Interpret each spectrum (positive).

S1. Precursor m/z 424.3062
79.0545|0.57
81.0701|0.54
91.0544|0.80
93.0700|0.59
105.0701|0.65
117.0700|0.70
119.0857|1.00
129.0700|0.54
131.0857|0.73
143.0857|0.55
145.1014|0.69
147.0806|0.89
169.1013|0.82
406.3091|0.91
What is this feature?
Likely formula C24H38O5 ([M+NH4]+, ion C24H42NO5+). Confidence 0.94. Observed at 606 s.
Fragment ions: 79.0545 C6H7+; 81.0701 C6H9+; 91.0544 C7H7+; 93.0700 C7H9+; 105.0701 C8H9+; 117.0700 C9H9+; 119.0857 C9H11+; 129.0700 C10H9+; 131.0857 C10H11+; 143.0857 C11H11+; 145.1014 C11H13+; 147.0806 C10H11O+; 169.1013 C13H13+

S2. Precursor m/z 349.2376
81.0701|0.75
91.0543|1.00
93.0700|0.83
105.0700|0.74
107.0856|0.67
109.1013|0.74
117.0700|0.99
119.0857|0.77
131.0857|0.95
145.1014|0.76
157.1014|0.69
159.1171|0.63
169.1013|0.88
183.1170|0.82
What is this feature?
Likely formula C21H32O4 ([M+H]+, ion C21H33O4+). Confidence 0.86. Observed at 609 s.
Fragment ions: 81.0701 C6H9+; 91.0543 C7H7+; 93.0700 C7H9+; 105.0700 C8H9+; 107.0856 C8H11+; 109.1013 C8H13+; 117.0700 C9H9+; 119.0857 C9H11+; 131.0857 C10H11+; 145.1014 C11H13+; 157.1014 C12H13+ (loss of C9H20O4); 159.1171 C12H15+ (loss of C9H18O4); 169.1013 C13H13+ (loss of C8H20O4); 183.1170 C14H15+ (loss of C7H18O4)

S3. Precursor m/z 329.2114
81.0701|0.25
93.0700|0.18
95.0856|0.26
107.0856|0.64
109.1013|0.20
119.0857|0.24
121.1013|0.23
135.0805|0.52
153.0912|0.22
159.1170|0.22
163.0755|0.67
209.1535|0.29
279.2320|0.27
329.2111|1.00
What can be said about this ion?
Composition C21H29O3+; not identified further. Confidence 1.00. Observed at 609 s.
Fragment ions: 81.0701 C6H9+; 93.0700 C7H9+; 95.0856 C7H11+; 107.0856 C8H11+; 109.1013 C8H13+; 119.0857 C9H11+; 121.1013 C9H13+; 135.0805 C9H11O+ (loss of C12H18O2); 153.0912 C9H13O2+ (loss of C12H16O); 159.1170 C12H15+ (loss of C9H14O3); 163.0755 C10H11O2+ (loss of C11H18O); 209.1535 C13H21O2+ (loss of C8H8O); 329.2111 precursor

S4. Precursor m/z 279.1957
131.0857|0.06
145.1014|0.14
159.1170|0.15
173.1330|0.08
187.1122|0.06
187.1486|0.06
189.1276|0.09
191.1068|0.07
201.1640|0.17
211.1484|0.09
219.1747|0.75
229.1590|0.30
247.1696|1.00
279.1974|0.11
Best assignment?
Composition C17H27O3+; not identified further. Confidence 1.00. Observed at 612 s.
Fragment ions: 131.0857 C10H11+ (loss of C7H16O3); 145.1014 C11H13+ (loss of C6H14O3); 159.1170 C12H15+ (loss of C5H12O3); 173.1330 C13H17+ (loss of C4H10O3); 187.1486 C14H19+ (loss of C3H8O3); 189.1276 C13H17O+ (loss of C4H10O2); 191.1068 C12H15O2+ (loss of C5H12O); 201.1640 C15H21+ (loss of C2H6O3); 211.1484 C16H19+ (loss of CH8O3); 219.1747 C15H23O+ (loss of C2H4O2); 229.1590 C16H21O+ (loss of CH6O2); 247.1696 C16H23O2+ (loss of CH4O); 279.1974 precursor

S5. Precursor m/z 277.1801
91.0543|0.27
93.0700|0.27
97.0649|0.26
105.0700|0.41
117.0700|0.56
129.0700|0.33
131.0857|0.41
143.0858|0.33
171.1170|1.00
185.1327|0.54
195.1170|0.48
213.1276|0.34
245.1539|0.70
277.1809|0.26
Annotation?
Composition C17H25O3+; not identified further. Confidence 1.00. Observed at 612 s.
Fragment ions: 91.0543 C7H7+ (loss of C10H18O3); 93.0700 C7H9+ (loss of C10H16O3); 97.0649 C6H9O+ (loss of C11H16O2); 105.0700 C8H9+ (loss of C9H16O3); 117.0700 C9H9+ (loss of C8H16O3); 129.0700 C10H9+ (loss of C7H16O3); 131.0857 C10H11+ (loss of C7H14O3); 143.0858 C11H11+ (loss of C6H14O3); 171.1170 C13H15+ (loss of C4H10O3); 185.1327 C14H17+ (loss of C3H8O3); 195.1170 C15H15+ (loss of C2H10O3); 213.1276 C15H17O+ (loss of C2H8O2); 245.1539 C16H21O2+ (loss of CH4O); 277.1809 precursor

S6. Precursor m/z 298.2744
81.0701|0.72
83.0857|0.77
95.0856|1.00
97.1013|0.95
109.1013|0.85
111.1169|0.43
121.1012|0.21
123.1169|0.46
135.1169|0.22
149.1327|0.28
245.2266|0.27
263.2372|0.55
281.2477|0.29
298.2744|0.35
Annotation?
Composition C18H36NO2+; not identified further. Confidence 1.00. Observed at 614 s.
Fragment ions: 81.0701 C6H9+; 83.0857 C6H11+; 95.0856 C7H11+; 97.1013 C7H13+; 109.1013 C8H13+ (loss of C10H23NO2); 111.1169 C8H15+ (loss of C10H21NO2); 121.1012 C9H13+ (loss of C9H23NO2); 123.1169 C9H15+ (loss of C9H21NO2); 135.1169 C10H15+ (loss of C8H21NO2); 149.1327 C11H17+ (loss of C7H19NO2); 245.2266 C18H29+ (loss of 2 H2O + NH3); 263.2372 C18H31O+ (loss of H2O + NH3); 281.2477 C18H33O2+ (loss of NH3); 298.2744 precursor

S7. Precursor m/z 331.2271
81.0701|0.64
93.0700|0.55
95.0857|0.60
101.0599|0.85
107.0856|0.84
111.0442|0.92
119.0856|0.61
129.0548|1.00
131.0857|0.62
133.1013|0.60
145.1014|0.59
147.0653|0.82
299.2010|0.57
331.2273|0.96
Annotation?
Composition C21H31O3+; not identified further. Confidence 1.00. Observed at 614 s.
Fragment ions: 81.0701 C6H9+; 93.0700 C7H9+; 95.0857 C7H11+; 101.0599 C5H9O2+; 107.0856 C8H11+; 111.0442 C6H7O2+; 119.0856 C9H11+; 129.0548 C6H9O3+; 131.0857 C10H11+; 133.1013 C10H13+ (loss of C11H18O3); 145.1014 C11H13+ (loss of C10H18O3); 299.2010 C20H27O2+ (loss of CH4O); 331.2273 precursor

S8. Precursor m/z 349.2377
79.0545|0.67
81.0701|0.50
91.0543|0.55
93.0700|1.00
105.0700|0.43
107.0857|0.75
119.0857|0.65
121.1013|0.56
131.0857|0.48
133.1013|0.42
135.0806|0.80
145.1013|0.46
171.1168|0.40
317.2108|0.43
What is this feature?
Level 3: related to the [M+H]+ ion of Corticosterone, CC12CCC(=O)C=C1CCC1C2C(O)CC2(C)C(C(=O)CO)CCC12, with +H2 (+2.0157 Da). 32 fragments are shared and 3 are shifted. That gives C21H32O4 ([M+H]+). The scaffold is a hypothesis. Observed at 615 s.
Fragment ions: 79.0545 C6H7+; 81.0701 C6H9+; 91.0543 C7H7+; 93.0700 C7H9+; 105.0700 C8H9+; 107.0857 C8H11+; 119.0857 C9H11+; 121.1013 C9H13+; 131.0857 C10H11+; 133.1013 C10H13+; 135.0806 C9H11O+; 145.1013 C11H13+; 171.1168 C13H15+ (loss of C8H18O4)

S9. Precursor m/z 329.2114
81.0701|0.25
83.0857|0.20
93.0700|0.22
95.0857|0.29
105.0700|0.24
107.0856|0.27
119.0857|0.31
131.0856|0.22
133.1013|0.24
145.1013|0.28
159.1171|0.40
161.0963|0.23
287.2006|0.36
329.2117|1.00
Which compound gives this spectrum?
Composition C21H29O3+; not identified further. Confidence 1.00. Observed at 617 s.
Fragment ions: 81.0701 C6H9+; 83.0857 C6H11+; 93.0700 C7H9+; 95.0857 C7H11+; 105.0700 C8H9+; 107.0856 C8H11+; 119.0857 C9H11+; 131.0856 C10H11+ (loss of C11H18O3); 133.1013 C10H13+ (loss of C11H16O3); 145.1013 C11H13+ (loss of C10H16O3); 159.1171 C12H15+ (loss of C9H14O3); 161.0963 C11H13O+ (loss of C10H16O2); 287.2006 C19H27O2+ (loss of C2H2O); 329.2117 precursor

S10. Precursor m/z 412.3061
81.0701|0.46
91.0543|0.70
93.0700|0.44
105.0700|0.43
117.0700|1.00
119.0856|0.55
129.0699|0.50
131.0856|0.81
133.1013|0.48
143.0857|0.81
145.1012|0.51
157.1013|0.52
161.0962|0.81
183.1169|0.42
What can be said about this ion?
Composition C23H42NO5+; not identified further. Confidence 0.97. Observed at 617 s.
Fragment ions: 81.0701 C6H9+; 91.0543 C7H7+; 93.0700 C7H9+; 105.0700 C8H9+; 117.0700 C9H9+; 119.0856 C9H11+; 129.0699 C10H9+; 131.0856 C10H11+; 133.1013 C10H13+; 143.0857 C11H11+; 145.1012 C11H13+; 157.1013 C12H13+; 161.0962 C11H13O+; 183.1169 C14H15+

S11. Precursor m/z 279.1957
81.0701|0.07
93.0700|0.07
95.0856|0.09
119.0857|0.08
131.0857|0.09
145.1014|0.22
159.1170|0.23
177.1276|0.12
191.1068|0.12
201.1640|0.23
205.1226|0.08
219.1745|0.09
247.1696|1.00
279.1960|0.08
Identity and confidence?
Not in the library, but it fragments like Methyl jasmonate (CCC=CCC1C(=O)CCC1CC(=O)OC) offset by +54.0470 = +C4H6. 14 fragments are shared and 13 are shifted. Ion C17H27O3+, neutral C17H26O3. The formula is firmer than the structure. Observed at 618 s.
Fragment ions: 81.0701 C6H9+ (loss of C11H18O3); 93.0700 C7H9+ (loss of C10H18O3); 95.0856 C7H11+ (loss of C10H16O3); 119.0857 C9H11+ (loss of C8H16O3); 131.0857 C10H11+ (loss of C7H16O3); 145.1014 C11H13+ (loss of C6H14O3); 159.1170 C12H15+ (loss of C5H12O3); 177.1276 C12H17O+ (loss of C5H10O2); 191.1068 C12H15O2+ (loss of C5H12O); 201.1640 C15H21+ (loss of C2H6O3); 205.1226 C13H17O2+ (loss of C4H10O); 219.1745 C15H23O+ (loss of C2H4O2); 247.1696 C16H23O2+ (loss of CH4O); 279.1960 precursor

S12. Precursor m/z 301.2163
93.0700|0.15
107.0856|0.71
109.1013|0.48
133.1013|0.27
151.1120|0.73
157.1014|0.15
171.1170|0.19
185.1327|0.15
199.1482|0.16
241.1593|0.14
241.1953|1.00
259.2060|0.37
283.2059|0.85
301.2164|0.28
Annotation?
Composition C20H29O2+; not identified further. Confidence 1.00. Observed at 618 s.
Fragment ions: 93.0700 C7H9+; 107.0856 C8H11+ (loss of C12H18O2); 109.1013 C8H13+ (loss of C12H16O2); 133.1013 C10H13+ (loss of C10H16O2); 151.1120 C10H15O+ (loss of C10H14O); 157.1014 C12H13+ (loss of C8H16O2); 171.1170 C13H15+ (loss of C7H14O2); 185.1327 C14H17+ (loss of C6H12O2); 199.1482 C15H19+ (loss of C5H10O2); 241.1593 C17H21O+ (loss of C3H8O); 241.1953 C18H25+ (loss of C2H4O2); 259.2060 C18H27O+ (loss of C2H2O); 283.2059 C20H27O+ (loss of H2O); 301.2164 precursor

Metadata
Source given for the study: Ocean Environmental Samples
Acquired on: Q Exactive
Run details: method: Q Exactive
Data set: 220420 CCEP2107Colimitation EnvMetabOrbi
Tags: Ocean
